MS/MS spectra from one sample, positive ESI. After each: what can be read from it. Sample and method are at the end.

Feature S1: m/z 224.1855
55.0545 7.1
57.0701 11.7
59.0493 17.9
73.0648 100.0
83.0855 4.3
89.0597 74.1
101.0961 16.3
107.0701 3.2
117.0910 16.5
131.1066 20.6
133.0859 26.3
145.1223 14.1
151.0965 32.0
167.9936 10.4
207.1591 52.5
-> [M+NH4]+ of C10H22O4: Triethylene glycol monobutyl ether, CCCCOCCOCCOCCO. Likely class: Organooxygen compounds. Estimated probability 0.94. RT 462 s.
Peak assignments: 55.0545 C4H7+ (C6H19NO4 lost) | 57.0701 C4H9+ from *CCCC | 59.0493 C3H7O+ (C7H19NO3 lost) | 73.0648 C4H9O+ from *OCCCC | 83.0855 C6H11+ (C4H15NO4 lost) | 89.0597 C4H9O2+ from *CCOCCO | 101.0961 C6H13O+ from *CCOCCCC | 117.0910 C6H13O2+ from *OCCOCCCC | 131.1066 C7H15O2+ from *COCCOCCCC | 145.1223 C8H17O2+ from *CCOCCOCCCC | 151.0965 C6H15O4+ from *OCCOCCOCCO | 207.1591 C10H23O4+ (NH3 lost)
Candidates for C10H22O4 [M+NH4]+, with the chance of each: 94% Triethylene glycol monobutyl ether, CCCCOCCOCCOCCO | 6% something else

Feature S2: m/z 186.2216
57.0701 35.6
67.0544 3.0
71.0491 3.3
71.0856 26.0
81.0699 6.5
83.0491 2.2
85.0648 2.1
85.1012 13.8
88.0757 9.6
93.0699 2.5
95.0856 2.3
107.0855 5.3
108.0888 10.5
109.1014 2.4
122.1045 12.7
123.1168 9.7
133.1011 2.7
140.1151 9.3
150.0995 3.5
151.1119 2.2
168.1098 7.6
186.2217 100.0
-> The ion is C12H28N+. Likely class: Organonitrogen compounds. Estimated probability 0.99. RT 457 s.
Peak assignments: 57.0701 C4H9+ (C8H19N lost) | 71.0856 C5H11+ (C7H17N lost) | 85.1012 C6H13+ (C6H15N lost) | 186.2217 precursor

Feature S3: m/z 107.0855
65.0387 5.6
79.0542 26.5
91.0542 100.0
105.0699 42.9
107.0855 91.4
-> The ion is C8H11+. Estimated probability 1.00. RT 459 s.
Peak assignments: 65.0387 C5H5+ (C3H6 lost) | 79.0542 C6H7+ (C2H4 lost) | 91.0542 C7H7+ (CH4 lost) | 107.0855 precursor

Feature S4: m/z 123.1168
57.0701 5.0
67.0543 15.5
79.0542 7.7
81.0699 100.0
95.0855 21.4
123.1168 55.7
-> The ion is C9H15+. Estimated probability 1.00. RT 460 s.
Peak assignments: 57.0701 C4H9+ (C5H6 lost) | 67.0543 C5H7+ (C4H8 lost) | 79.0542 C6H7+ (C3H8 lost) | 81.0699 C6H9+ (C3H6 lost) | 95.0855 C7H11+ (C2H4 lost) | 123.1168 precursor

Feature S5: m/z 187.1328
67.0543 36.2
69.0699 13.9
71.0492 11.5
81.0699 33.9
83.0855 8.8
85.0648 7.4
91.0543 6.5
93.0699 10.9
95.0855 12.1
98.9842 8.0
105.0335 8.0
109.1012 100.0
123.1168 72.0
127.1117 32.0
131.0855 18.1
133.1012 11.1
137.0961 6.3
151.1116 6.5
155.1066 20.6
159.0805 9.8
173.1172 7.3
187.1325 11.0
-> The ion is C10H19O3+. Estimated probability 1.00. RT 461 s.
Peak assignments: 67.0543 C5H7+ (C5H12O3 lost) | 69.0699 C5H9+ (C5H10O3 lost) | 71.0492 C4H7O+ (C6H12O2 lost) | 81.0699 C6H9+ (C4H10O3 lost) | 83.0855 C6H11+ (C4H8O3 lost) | 85.0648 C5H9O+ (C5H10O2 lost) | 91.0543 C7H7+ (C3H12O3 lost) | 93.0699 C7H9+ (C3H10O3 lost) | 95.0855 C7H11+ (C3H8O3 lost) | 109.1012 C8H13+ (C2H6O3 lost) | 123.1168 C9H15+ (CH2O2 + H2O lost) | 127.1117 C8H15O+ (C2H4O2 lost) | 133.1012 C10H13+ (3 H2O lost) | 137.0961 C9H13O+ (CH6O2 lost) | 151.1116 C10H15O+ (2 H2O lost) | 155.1066 C9H15O2+ (CH4O lost) | 173.1172 C9H17O3+ (CH2 lost) | 187.1325 precursor

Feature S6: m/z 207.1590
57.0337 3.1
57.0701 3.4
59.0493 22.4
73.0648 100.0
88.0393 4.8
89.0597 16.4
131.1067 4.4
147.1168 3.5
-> Likely formula C10H22O4 ([M+H]+, ion C10H23O4+). Likely class: Organooxygen compounds. Estimated probability 0.97. RT 461 s.
Peak assignments: 59.0493 C3H7O+ (C7H16O3 lost) | 73.0648 C4H9O+ (C6H14O3 lost) | 89.0597 C4H9O2+ (C6H14O2 lost) | 131.1067 C7H15O2+ (C3H8O2 lost)
Candidates for C10H22O4 [M+H]+, with the chance of each: 23% COCC(C)OCC(C)OCC(C)O | 5% 3-[3-(3-methoxypropoxy)propoxy]propan-1-ol, COCCCOCCCOCCCO | 3% 1-[1-(2-methoxypropoxy)propan-2-yloxy]propan-2-ol, COC(C)COCC(C)OCC(C)O | 69% something else

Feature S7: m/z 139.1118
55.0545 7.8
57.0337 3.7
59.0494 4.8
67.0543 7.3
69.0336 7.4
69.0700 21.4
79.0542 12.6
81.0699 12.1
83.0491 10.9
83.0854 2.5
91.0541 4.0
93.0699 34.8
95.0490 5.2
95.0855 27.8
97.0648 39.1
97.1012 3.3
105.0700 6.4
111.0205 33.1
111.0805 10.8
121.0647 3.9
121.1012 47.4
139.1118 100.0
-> The ion is C9H15O+. Estimated probability 1.00. RT 460 s.
Peak assignments: 55.0545 C4H7+ (C5H8O lost) | 57.0337 C3H5O+ (C6H10 lost) | 59.0494 C3H7O+ (C6H8 lost) | 67.0543 C5H7+ (C4H8O lost) | 69.0336 C4H5O+ (C5H10 lost) | 69.0700 C5H9+ (C4H6O lost) | 79.0542 C6H7+ (C3H8O lost) | 81.0699 C6H9+ (C3H6O lost) | 83.0491 C5H7O+ (C4H8 lost) | 83.0854 C6H11+ (C3H4O lost) | 91.0541 C7H7+ (C2H8O lost) | 93.0699 C7H9+ (C2H6O lost) | 95.0490 C6H7O+ (C3H8 lost) | 95.0855 C7H11+ (C2H4O lost) | 97.0648 C6H9O+ (C3H6 lost) | 97.1012 C7H13+ (C2H2O lost) | 105.0700 C8H9+ (CH6O lost) | 111.0805 C7H11O+ (C2H4 lost) | 121.1012 C9H13+ (H2O lost) | 139.1118 precursor

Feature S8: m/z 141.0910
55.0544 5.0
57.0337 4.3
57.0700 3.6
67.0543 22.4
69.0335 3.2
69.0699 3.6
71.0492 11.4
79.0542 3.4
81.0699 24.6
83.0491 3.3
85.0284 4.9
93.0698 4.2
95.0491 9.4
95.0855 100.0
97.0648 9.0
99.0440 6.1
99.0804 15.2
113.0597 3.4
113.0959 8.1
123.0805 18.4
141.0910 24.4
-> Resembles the [M+H]+ spectrum of FA 9:2 (m/z 155.1067); the precursor differs by -CH2. So [M+H]+ of C8H12O2. Reads as one CH2 fewer (demethylated form or lower homolog). The scaffold is a hypothesis. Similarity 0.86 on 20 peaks. RT 456 s.
Peak assignments: 55.0544 C4H7+ (C4H6O2 lost) | 57.0337 C3H5O+ (C5H8O lost) | 57.0700 C4H9+ (C4H4O2 lost) | 67.0543 C5H7+ (C3H6O2 lost) | 69.0699 C5H9+ (C3H4O2 lost) | 71.0492 C4H7O+ (C4H6O lost) | 79.0542 C6H7+ (C2H6O2 lost) | 81.0699 C6H9+ (C2H4O2 lost) | 83.0491 C5H7O+ (C3H6O lost) | 85.0284 C4H5O2+ (C4H8 lost) | 93.0698 C7H9+ (CH4O2 lost) | 95.0491 C6H7O+ (C2H6O lost) | 95.0855 C7H11+ (CH2O2 lost) | 97.0648 C6H9O+ (C2H4O lost) | 99.0440 C5H7O2+ (C3H6 lost) | 99.0804 C6H11O+ (C2H2O lost) | 113.0597 C6H9O2+ (C2H4 lost) | 123.0805 C8H11O+ (H2O lost) | 141.0910 precursor

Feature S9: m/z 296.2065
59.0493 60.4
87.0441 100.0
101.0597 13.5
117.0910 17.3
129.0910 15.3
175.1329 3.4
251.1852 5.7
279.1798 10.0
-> Likely formula C13H26O6 ([M+NH4]+, ion C13H30NO6+). Estimated probability 0.99. RT 462 s.
Peak assignments: 59.0493 C3H7O+ | 87.0441 C4H7O2+ | 101.0597 C5H9O2+ (C8H21NO4 lost) | 117.0910 C6H13O2+ (C7H17NO4 lost) | 129.0910 C7H13O2+ (C6H17NO4 lost) | 251.1852 C12H27O5+ (CH3NO lost) | 279.1798 C13H27O6+ (NH3 lost)
Candidates for C13H26O6 [M+NH4]+, with the chance of each: 9% CC(O)COC(C)COC(C)COC(C)COC=O (in silico) | 3% O=COCCCOCCCOCCCOCCCO (in silico) | 3% CC(COC(C)COC(C)COC(C)CO)OC=O (in silico) | 85% something else

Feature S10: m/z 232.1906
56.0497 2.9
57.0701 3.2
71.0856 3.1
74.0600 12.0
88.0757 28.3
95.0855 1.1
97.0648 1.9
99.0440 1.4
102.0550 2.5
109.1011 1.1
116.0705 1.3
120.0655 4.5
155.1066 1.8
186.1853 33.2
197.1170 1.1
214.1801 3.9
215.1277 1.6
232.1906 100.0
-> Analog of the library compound (CCCCCCCCNC(CO)C(=O)O); mass difference +14.0157, +CH2. Ion C12H26NO3+, neutral C12H25NO3. The formula is firmer than the structure. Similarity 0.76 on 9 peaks. RT 460 s.
Peak assignments: 56.0497 C3H6N+ (C9H20O3 lost) | 57.0701 C4H9+ (C8H17NO3 lost) | 71.0856 C5H11+ (C7H15NO3 lost) | 74.0600 C3H8NO+ (C9H18O2 lost) | 88.0757 C4H10NO+ (C8H16O2 lost) | 102.0550 C4H8NO2+ (C8H18O lost) | 116.0705 C5H10NO2+ (C7H16O lost) | 120.0655 C4H10NO3+ (C8H16 lost) | 186.1853 C11H24NO+ (CH2O2 lost) | 214.1801 C12H24NO2+ (H2O lost) | 232.1906 precursor

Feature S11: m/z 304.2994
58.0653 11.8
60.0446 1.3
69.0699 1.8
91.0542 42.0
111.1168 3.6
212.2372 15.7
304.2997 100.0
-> The ion is C21H38N+. Likely class: Benzene and substituted derivatives. Estimated probability 1.00. RT 457 s.
Peak assignments: 58.0653 C3H8N+ | 69.0699 C5H9+ | 91.0542 C7H7+ | 111.1168 C8H15+ (C13H23N lost) | 212.2372 C14H30N+ (C7H8 lost) | 304.2997 precursor

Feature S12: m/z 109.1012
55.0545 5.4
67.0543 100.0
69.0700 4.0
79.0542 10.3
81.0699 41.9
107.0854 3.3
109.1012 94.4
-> The ion is C8H13+. Estimated probability 1.00. RT 458 s.
Peak assignments: 55.0545 C4H7+ (C4H6 lost) | 67.0543 C5H7+ (C3H6 lost) | 69.0700 C5H9+ (C3H4 lost) | 79.0542 C6H7+ (C2H6 lost) | 81.0699 C6H9+ (C2H4 lost) | 109.1012 precursor

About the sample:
Mass spectrometer: Q Exactive HF
Preparation in this study: Reverse phase Acquity HSS T3 column (2.1 x 150 mm, 1.8 um); A water with 0.1% formic acid, B methanol; Q Exactive HF, data dependent MS/MS, positive mode.
Run type: pooled QC
Method: reverse phase, positive mode, data dependent acquisition, Q Exactive HF
Study: Komagataella phaffii metabolites RP MeOH
Repository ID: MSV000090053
